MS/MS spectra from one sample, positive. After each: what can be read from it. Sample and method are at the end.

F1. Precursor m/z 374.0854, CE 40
85.0285 (156, C4H5O2+), 107.0856 (100, C8H11+), 114.0662 (141), 119.0106 (117, C5H4NaO2+), 130.0652 (203, C9H8N+), 135.1171 (146, C10H15+), 136.1204 (181), 141.0183 (119, C6H5O4+), 179.1069 (122, C11H15O2+), 180.1106 (296), 198.0530 (999, C10H9NNaO2+), 198.0757 (86, C9H12NO4+), 198.1208 (172), 203.0593 (162), 203.0852 (123, C16H11+), 217.0322 (136, C6H10NaO7+), 314.0653 (118), 374.0866 (173, C16H17NNaO8+ precursor)
Assignment: Ion C16H17NNaO8+, likely [M+Na]+ of C16H17NO8; structure open.

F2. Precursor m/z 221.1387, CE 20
89.0601 (999, C4H9O2+), 90.9769 (119), 111.0445 (273, C6H7O2+), 131.9857 (121), 132.9698 (91), 133.0863 (328, C6H13O3+), 149.9962 (66), 157.9648 (57), 160.9645 (131), 165.0549 (99), 174.9918 (94), 175.0283 (59), 175.0751 (66), 175.1120 (61), 178.9755 (63), 193.0018 (84), 203.0705 (78), 203.1074 (101)
Assignment: Ion C10H21O5+, likely [M+H]+ of C10H20O5; structure open.
Chance of each structure: 15-Crown-5, C1COCCOCCOCCOCCO1 as [M+H]+, p=50%; pentaethylene glycol, OCCOCCOCCOCCOCCO as [M+H-H2O]+, p=14%; something else, p=36%

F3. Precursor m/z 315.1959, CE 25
136.1121 (86), 147.0806 (48, C10H11O+), 163.0025 (46), 176.9690 (74), 187.1119 (999, C13H15O+), 199.1120 (53, C14H15O+), 204.9641 (106), 223.9038 (61), 227.1431 (79, C16H19O+), 240.0882 (50), 244.8862 (42), 251.8987 (119), 252.1471 (95), 269.1901 (192, C19H25O+), 273.9861 (68), 283.0945 (85), 309.9011 (91), 315.1956 (731, C20H27O3+ precursor)
Assignment: Ion C20H27O3+, likely [M+H]+ of C20H26O3; structure open.
Chance of each structure for C20H26O3 [M+H]+: CC(C)c1ccc2c(c1)C(=O)CC1C(C)(C(=O)O)CCCC21C, p=34%; CC(C)c1ccc2c(c1)C(=O)CC1C(C)(OC=O)CCCC21C, p=4%; something else, p=62%

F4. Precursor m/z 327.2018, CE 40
85.0284 (12), 87.0442 (41, C4H7O2+), 89.0600 (999, C4H9O2+), 98.9842 (52), 133.0861 (89, C6H13O3+), 134.0463 (16), 144.0444 (11), 165.0230 (22), 182.0498 (361), 208.0290 (354), 233.0364 (16), 248.1646 (14), 252.9104 (28), 280.9054 (25)
Assignment: heptaethylene glycol, OCCOCCOCCOCCOCCOCCOCCO or a close isomer (C14H30O8, [M+H]+).
Chance of each structure for C14H30O8 [M+H]+: heptaethylene glycol, OCCOCCOCCOCCOCCOCCOCCO, p=47%; something else, p=53%

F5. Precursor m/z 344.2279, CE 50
67.0541 (22), 70.0651 (23), 79.0537 (21), 84.9595 (39), 85.0283 (50, C4H5O2+), 87.0439 (51, C4H7O2+), 88.0391 (50), 89.0598 (999, C4H9O2+), 95.0855 (24), 98.0597 (35), 109.0644 (19), 130.0648 (72), 133.0858 (52, C6H13O3+), 144.0653 (94), 146.0957 (20), 168.0654 (40, C8H10NO3+), 216.1378 (35), 230.8606 (19)
Assignment: C14H30O8, seen as [M+NH4]+; assigned to heptaethylene glycol, OCCOCCOCCOCCOCCOCCOCCO.
Chance of each structure for C14H30O8 [M+NH4]+: heptaethylene glycol, OCCOCCOCCOCCOCCOCCOCCO, p=91%; something else, p=9%

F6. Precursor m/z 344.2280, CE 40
56.9648 (31), 60.0807 (45), 64.9534 (22), 69.0333 (36), 73.0649 (25), 85.0286 (224, C4H5O2+), 87.0440 (37), 88.0393 (24), 89.0599 (999, C4H9O2+), 95.0854 (33), 98.0600 (23), 123.0801 (31), 133.0860 (217, C6H13O3+), 137.0960 (23), 141.0005 (135), 144.0655 (36), 168.0655 (28), 225.0215 (62)
Assignment: C14H30O8, seen as [M+NH4]+; assigned to heptaethylene glycol, OCCOCCOCCOCCOCCOCCOCCO.
Chance of each structure for C14H30O8 [M+NH4]+: heptaethylene glycol, OCCOCCOCCOCCOCCOCCOCCO, p=92%; something else, p=8%

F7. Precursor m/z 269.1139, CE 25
84.0811 (47, C5H10N+), 130.0867 (48, C6H12NO2+), 134.0969 (446, C9H12N+), 161.1077 (333, C10H13N2+), 169.9773 (43), 178.0867 (779, C10H12NO2+), 178.2262 (33), 182.0215 (40), 197.1290 (107, C10H17N2O2+), 200.0317 (53), 205.0977 (999, C11H13N2O2+), 209.1326 (43), 213.1281 (30), 223.1088 (41, C11H15N2O3+), 226.9998 (60), 227.1441 (39), 241.0866 (105), 269.1171 (88)
Assignment: Ion C12H17N2O5+, likely [M+H]+ of C12H16N2O5; structure open.
Chance of each structure for C12H16N2O5 [M+H]+: NC(CCCCn1c(C=O)ccc1C(=O)O)C(=O)O (in silico), p=18%; something else, p=82%

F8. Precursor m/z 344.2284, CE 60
55.0543 (78, C4H7+), 56.9650 (262), 69.0335 (92, C4H5O+), 70.0652 (105), 79.0543 (85, C6H7+), 81.0698 (112, C6H9+), 84.0808 (78), 85.0286 (539, C4H5O2+), 86.0318 (69), 89.0599 (999, C4H9O2+), 91.0542 (86, C7H7+), 93.0699 (78, C7H9+), 95.0856 (95, C7H11+), 105.0697 (83, C8H9+), 109.1014 (70, C8H13+), 130.0654 (262), 144.9810 (85), 201.9947 (102)
Assignment: Ion formula C14H34NO8+; adduct and structure open.

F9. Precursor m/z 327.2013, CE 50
56.9647 (33), 84.9595 (34), 85.0283 (46, C4H5O2+), 87.0439 (60, C4H7O2+), 89.0598 (999, C4H9O2+), 91.0544 (23), 93.0696 (27), 95.0488 (26), 98.1282 (23), 98.9840 (93), 116.8426 (25), 133.0858 (33), 216.8883 (29), 220.8224 (23), 234.8994 (39), 252.9098 (100), 267.0898 (27), 280.9084 (20)
Assignment: C14H30O8, seen as [M+H]+; assigned to heptaethylene glycol, OCCOCCOCCOCCOCCOCCOCCO.
Chance of each structure for C14H30O8 [M+H]+: heptaethylene glycol, OCCOCCOCCOCCOCCOCCOCCO, p=97%; something else, p=3%

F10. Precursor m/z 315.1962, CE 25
130.0657 (41), 147.0808 (45, C10H11O+), 163.0031 (54), 170.0601 (47), 187.1122 (924, C13H15O+), 199.1126 (79, C14H15O+), 213.1280 (49, C15H17O+), 227.1434 (82, C16H19O+), 232.9286 (91), 233.8888 (42), 250.9020 (59), 251.8997 (145), 269.1909 (115, C19H25O+), 269.9098 (60), 273.9861 (52), 297.1858 (45, C20H25O2+), 309.9013 (42), 315.1963 (999, C20H27O3+ precursor)
Assignment: Ion C20H27O3+, likely [M+H]+ of C20H26O3; structure open. Likely class: Prenol lipids.
Chance of each structure for C20H26O3 [M+H]+: CC(C)c1ccc2c(c1)C(=O)CC1C(C)(C(=O)O)CCCC21C, p=34%; CC(C)c1ccc2c(c1)C(=O)CC1C(C)(OC=O)CCCC21C, p=4%; something else, p=62%

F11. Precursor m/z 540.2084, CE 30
82.0653 (14), 151.0391 (104, C8H7O3+), 169.0497 (42, C8H9O4+), 182.1178 (14), 196.1334 (981, C11H18NO2+), 290.0339 (10), 308.0446 (18), 336.0390 (14), 364.1757 (999, C19H26NO6+), 378.1491 (20), 540.2085 (83, C25H34NO12+ precursor)
Assignment: Ion C25H34NO12+, likely [M+H]+ of C25H33NO12; structure open.

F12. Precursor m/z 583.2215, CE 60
70.0652 (27), 349.1834 (999, C14H30NaO8+), 407.1889 (269, C16H32NaO10+)
Assignment: Ion C22H40NaO16+, likely [M+Na]+ of C22H40O16; structure open. Another ion of the same compound would help confirm this.

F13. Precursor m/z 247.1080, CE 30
84.0447 (455, C4H6NO+), 86.0965 (57), 91.0546 (999, C7H7+), 105.0703 (63, C8H9+), 107.0855 (55, C8H11+), 119.0857 (46, C9H11+), 121.1011 (51, C9H13+), 129.0662 (383, C5H9N2O2+), 131.0857 (62, C10H11+), 136.0760 (202, C8H10NO+), 145.1015 (51, C11H13+), 187.0752 (53, C12H11O2+), 201.0917 (70), 201.1391 (65), 205.0861 (56, C12H13O3+), 219.0184 (88), 229.0980 (54, C13H13N2O2+), 247.1092 (89, C13H15N2O3+ precursor)
Assignment: Ion formula C13H15N2O3+; adduct and structure open. Likely class: Carboxylic acids and derivatives.

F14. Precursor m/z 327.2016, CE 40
85.0284 (51, C4H5O2+), 87.0440 (41, C4H7O2+), 89.0599 (999, C4H9O2+), 93.0698 (24), 98.9840 (70), 133.0857 (69, C6H13O3+), 165.0544 (25), 166.0576 (32), 178.2277 (38), 185.0486 (23), 191.0809 (32), 193.0875 (25), 251.0468 (31), 252.9096 (29), 257.1194 (26), 277.0650 (31), 280.0884 (33), 280.9052 (31)
Assignment: C14H30O8, seen as [M+H]+; assigned to heptaethylene glycol, OCCOCCOCCOCCOCCOCCOCCO.
Chance of each structure for C14H30O8 [M+H]+: heptaethylene glycol, OCCOCCOCCOCCOCCOCCOCCO, p=95%; something else, p=5%

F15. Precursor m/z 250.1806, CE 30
56.9649 (24), 58.0654 (999, C3H8N+), 83.0857 (19), 183.0330 (23), 194.1258 (20), 204.1019 (42), 208.9548 (26), 209.0121 (55), 209.0491 (30), 224.9274 (20), 226.9283 (24), 227.0233 (59), 227.0592 (45), 227.9262 (26), 232.0602 (26), 232.0971 (19), 232.1693 (30), 250.1806 (55, C15H24NO2+ precursor)
Assignment: Ion C15H24NO2+, likely [M+H]+ of C15H23NO2; structure open.
Chance of each structure for C15H23NO2 [M+H]+: N,O-Desmethyltramadol, CN(C)CC1CCCCC1(O)c1cccc(O)c1, p=43%; COc1cccc(C2(O)CCCC2CN(C)C)c1, p=3%; something else, p=54%

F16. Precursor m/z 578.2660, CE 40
83.9257 (49), 87.0442 (360, C4H7O2+), 89.0599 (781, C4H9O2+), 103.0391 (999, C4H7O3+), 103.0753 (73, C5H11O2+), 131.0703 (134, C6H11O3+), 133.0860 (444, C6H13O3+), 198.0542 (55), 251.1543 (54), 268.9693 (47), 268.9832 (45), 303.0499 (55, C15H11O7+), 347.1844 (56), 435.1884 (50), 447.0999 (50), 453.4871 (47), 493.8053 (47), 557.8680 (49)
Assignment: Ion C22H44NO16+, likely [M+NH4]+ of C22H40O16; structure open.
Chance of each structure for C22H40O16 [M+NH4]+: O=C(COCCOCCOCCOCCOCCOCCOCCO)OC1OC(C(=O)O)C(O)C(O)C1O (in silico), p=14%; something else, p=86%

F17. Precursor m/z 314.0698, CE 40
70.0289 (23), 85.0287 (72, C4H5O2+), 86.0603 (20), 88.0396 (169, C3H6NO2+), 107.0857 (26), 109.0651 (36), 121.0107 (35), 130.0652 (20), 149.0060 (280, C8H5OS+), 165.0007 (31), 178.2282 (27), 192.9957 (131, C9H5O3S+), 194.0036 (302, C9H6O3S+•), 200.8941 (55), 209.0271 (999, C10H9O3S+), 218.9050 (80), 234.1496 (22), 250.1444 (28)
Assignment: Ion C13H16NO6S+, likely [M+H]+ of C13H15NO6S; structure open.

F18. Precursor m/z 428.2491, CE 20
89.0597 (127, C4H9O2+), 99.0441 (135, C5H7O2+), 111.0441 (173, C6H7O2+), 133.0858 (168, C6H13O3+), 180.2248 (62), 182.0810 (282, C9H12NO3+), 216.9420 (64), 217.2593 (63), 260.9918 (117), 261.1336 (127), 275.0191 (81), 287.1474 (62), 305.1589 (95), 325.7999 (62), 367.1970 (74, C16H31O9+), 369.0490 (90), 411.2227 (999, C18H35O10+), 428.2436 (175)
Assignment: Ion formula C18H38NO10+; adduct and structure open. Another ion of the same compound would help confirm this.

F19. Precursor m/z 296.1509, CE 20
85.0287 (377, C4H5O2+), 135.0445 (196, C8H7O2+), 153.0549 (332, C8H9O3+), 174.1101 (45), 208.0145 (223), 213.0437 (106), 214.9180 (52), 232.9283 (66), 237.0762 (999, C12H13O5+), 244.8864 (39), 252.0408 (329), 255.0317 (45), 255.0544 (229), 263.9959 (39), 272.9902 (97), 273.0647 (384), 278.0701 (43), 296.1501 (639, C15H22NO5+ precursor)
Assignment: Ion formula C15H22NO5+; adduct and structure open.

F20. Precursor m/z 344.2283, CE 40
85.0287 (59, C4H5O2+), 87.0442 (33), 88.0396 (109), 89.0599 (999, C4H9O2+), 95.0856 (19), 98.0600 (12), 112.1122 (17), 123.0804 (12), 130.0651 (20), 133.0862 (198, C6H13O3+), 137.0962 (12), 144.0658 (216), 150.0551 (18), 157.0497 (17), 168.0658 (196, C8H10NO3+), 203.0819 (14), 216.1385 (47), 262.1441 (42)
Assignment: Ion formula C14H34NO8+; adduct and structure open. Likely class: Organooxygen compounds.

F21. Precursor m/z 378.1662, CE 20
70.0651 (89, C4H8N+), 114.0662 (73, C4H8N3O+), 116.0705 (101, C5H10NO2+), 136.0754 (107, C8H10NO+), 167.0814 (127, C8H11N2O2+), 167.1064 (67, C10H15O2+), 185.0921 (999, C8H13N2O3+), 202.0556 (54), 202.0861 (264, C12H12NO2+), 213.0870 (358, C9H13N2O4+), 219.0791 (60), 220.0601 (121, C11H10NO4+), 235.1083 (62, C12H15N2O3+), 263.1389 (235, C14H19N2O3+), 290.0337 (108), 308.0441 (119), 332.1601 (72, C17H22N3O4+), 378.1643 (178, C18H24N3O6+ precursor)
Assignment: Ion C18H24N3O6+, likely [M+H]+ of C18H23N3O6; structure open.
Chance of each structure for C18H23N3O6 [M+H]+: Asp-Phe-Pro, NC(CC(=O)O)C(=O)NC(Cc1ccccc1)C(=O)N1CCCC1C(=O)O, p=19%; Asp-Pro-Phe, NC(CC(=O)O)C(=O)N1CCCC1C(=O)NC(Cc1ccccc1)C(=O)O, p=6%; something else, p=75%

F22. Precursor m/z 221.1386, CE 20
89.0600 (999, C4H9O2+), 90.9771 (180), 111.0441 (47, C6H7O2+), 116.9747 (63), 131.9858 (162), 132.9698 (77), 133.0864 (352, C6H13O3+), 137.0597 (49, C8H9O2+), 149.9964 (133), 160.9646 (132), 165.0550 (53), 174.9920 (175), 175.0285 (59), 175.0760 (49), 175.1123 (61), 180.0215 (439), 193.0020 (69), 210.0654 (51)
Assignment: Ion C10H21O5+, likely [M+H]+ of C10H20O5; structure open.
Chance of each structure: 15-Crown-5, C1COCCOCCOCCOCCO1 as [M+H]+, p=50%; pentaethylene glycol, OCCOCCOCCOCCOCCO as [M+H-H2O]+, p=14%; something else, p=36%

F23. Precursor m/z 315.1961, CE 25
141.1026 (46), 144.9927 (50), 147.0808 (62, C10H11O+), 170.0605 (46), 176.9693 (43), 187.1122 (999, C13H15O+), 199.1122 (67, C14H15O+), 204.9645 (56), 214.9180 (51), 223.9048 (90), 227.1435 (70, C16H19O+), 232.9291 (115), 241.9149 (51), 251.8992 (145), 269.1905 (263, C19H25O+), 269.9109 (65), 297.1870 (49), 315.1961 (678, C20H27O3+ precursor)
Assignment: Ion C20H27O3+, likely [M+H]+ of C20H26O3; structure open. Likely class: Prenol lipids.
Chance of each structure for C20H26O3 [M+H]+: CC(C)c1ccc2c(c1)C(=O)CC1C(C)(C(=O)O)CCCC21C, p=34%; CC(C)c1ccc2c(c1)C(=O)CC1C(C)(OC=O)CCCC21C, p=4%; something else, p=62%

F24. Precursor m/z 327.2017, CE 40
85.0284 (36), 87.0440 (36), 89.0599 (999, C4H9O2+), 95.0491 (16), 98.9842 (41), 100.0756 (14), 107.0701 (20), 133.0861 (91, C6H13O3+), 165.0547 (18), 191.0814 (19), 192.0849 (16), 203.0591 (14), 252.9098 (25), 270.9206 (25), 280.0891 (17), 280.9048 (17), 292.0881 (16), 298.9157 (14)
Assignment: C14H30O8, seen as [M+H]+; assigned to heptaethylene glycol, OCCOCCOCCOCCOCCOCCOCCO.
Chance of each structure for C14H30O8 [M+H]+: heptaethylene glycol, OCCOCCOCCOCCOCCOCCOCCO, p=97%; something else, p=3%

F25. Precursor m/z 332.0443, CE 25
121.0287 (38), 145.0288 (103, C9H5O2+), 156.0658 (19), 177.0551 (999, C10H9O3+), 178.2153 (14), 212.8069 (10), 247.0170 (14), 248.9014 (13), 248.9741 (11), 257.0123 (67, C10H9O6S+), 266.9839 (15), 267.8719 (23), 288.0356 (31), 288.0670 (15), 290.8907 (49), 308.9010 (148), 309.0487 (24), 309.9012 (11)
Assignment: Ion formula C12H14NO8S+; adduct and structure open.

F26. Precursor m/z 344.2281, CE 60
56.9648 (140), 81.0700 (43, C6H9+), 84.9597 (46), 85.0286 (229, C4H5O2+), 87.0442 (52, C4H7O2+), 88.0393 (131), 89.0599 (999, C4H9O2+), 95.0491 (39), 95.0857 (46, C7H11+), 98.0598 (109), 105.0700 (51, C8H9+), 128.9860 (52), 130.0650 (59), 135.0442 (67, C8H7O2+), 141.0005 (154), 144.0654 (123), 168.0655 (44, C8H10NO3+), 183.0481 (40)
Assignment: C14H30O8, seen as [M+NH4]+; assigned to heptaethylene glycol, OCCOCCOCCOCCOCCOCCOCCO.
Chance of each structure for C14H30O8 [M+NH4]+: heptaethylene glycol, OCCOCCOCCOCCOCCOCCOCCO, p=95%; something else, p=5%

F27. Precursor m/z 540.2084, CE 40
82.0654 (76, C5H8N+), 108.0810 (24), 150.0915 (43, C9H12NO+), 151.0392 (324, C8H7O3+), 168.1023 (12), 169.0497 (17), 182.1176 (12), 196.1334 (999, C11H18NO2+), 285.0763 (23), 290.0343 (16), 308.0444 (22), 364.1758 (218, C19H26NO6+), 378.1489 (12)
Assignment: Ion formula C25H34NO12+; adduct and structure open.

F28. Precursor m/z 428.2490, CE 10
103.8854 (25), 112.1022 (17), 144.0270 (20), 179.1376 (29), 182.0808 (67, C9H12NO3+), 220.1502 (29), 244.2791 (30), 249.7981 (28), 330.8731 (26), 368.1380 (31), 369.0490 (112), 383.0747 (72), 387.0191 (151), 393.4168 (34), 398.0176 (29), 406.3444 (33), 411.2220 (999, C18H35O10+), 428.2465 (368, C18H38NO10+ precursor)
Assignment: Ion formula C18H38NO10+; adduct and structure open. Another ion of the same compound would help confirm this.

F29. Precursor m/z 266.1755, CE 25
58.0654 (486, C3H8N+), 84.0445 (27), 91.0544 (34), 107.0494 (57, C7H7O+), 110.0968 (156, C7H12N+), 121.0288 (646, C7H5O2+), 130.0503 (102, C5H8NO3+), 145.0651 (54, C10H9O+), 148.0607 (26), 161.1078 (59), 177.0914 (26), 178.1340 (70), 187.1121 (206, C13H15O+), 220.1448 (58), 224.1402 (35), 243.0162 (35), 248.1650 (999, C15H22NO2+), 266.1755 (997, C15H24NO3+ precursor)
Assignment: Ion formula C15H24NO3+; adduct and structure open.

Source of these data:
Study organism: Homo sapiens
Dataset: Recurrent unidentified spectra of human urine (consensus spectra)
